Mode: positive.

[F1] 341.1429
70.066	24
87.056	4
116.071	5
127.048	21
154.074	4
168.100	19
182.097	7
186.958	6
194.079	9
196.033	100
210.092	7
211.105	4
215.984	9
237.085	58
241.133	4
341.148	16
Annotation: Unknown. tR 8.6 min.

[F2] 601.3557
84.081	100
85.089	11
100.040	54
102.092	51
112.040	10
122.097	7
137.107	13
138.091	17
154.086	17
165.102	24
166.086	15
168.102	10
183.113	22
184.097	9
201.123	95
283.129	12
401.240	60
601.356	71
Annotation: [M+H]+ of deferrioxamine E (C27H48N6O9); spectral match. O=C1CCC(=O)N(O)CCCCCNC(=O)CCC(=O)N(O)CCCCCNC(=O)CCC(=O)N(O)CCCCCN1 Stereochemistry is not determined. tR 8.5 min.
Peak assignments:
- 84.081 = C5H10N+
- 100.040 = C4H6NO2+
- 102.092 = C5H12NO+
- 112.040 = C5H6NO2+
- 122.097 = C8H12N+
- 137.107 = C8H13N2+
- 138.091 = C8H12NO+
- 154.086 = C8H12NO2+
- 165.102 = C9H13N2O+
- 166.086 = C9H12NO2+
- 168.102 = C9H14NO2+
- 183.113 = C9H15N2O2+
- 184.097 = C9H14NO3+
- 201.123 = C9H17N2O3+
- 283.129 = C13H19N2O5+
- 401.240 = C18H33N4O6+
- 601.356 = precursor

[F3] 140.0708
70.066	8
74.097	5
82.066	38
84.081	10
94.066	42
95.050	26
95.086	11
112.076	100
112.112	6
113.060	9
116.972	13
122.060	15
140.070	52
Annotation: The ion is C7H10NO2+. tR 8.5 min.
Peak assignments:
- 70.066 = C4H8N+ (C3H2O2 lost)
- 82.066 = C5H8N+ (C2H2O2 lost)
- 84.081 = C5H10N+ (C2O2 lost)
- 94.066 = C6H8N+ (CH2O2 lost)
- 95.050 = C6H7O+ (CH3NO lost)
- 112.076 = C6H10NO+ (CO lost)
- 113.060 = C6H9O2+ (HCN lost)
- 122.060 = C7H8NO+ (H2O lost)
- 140.070 = precursor

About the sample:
Organism: Streptomyces scabies
Instrument: Q Exactive
Sample: medium: YMS; genotype: knockout; extract: methanol
Data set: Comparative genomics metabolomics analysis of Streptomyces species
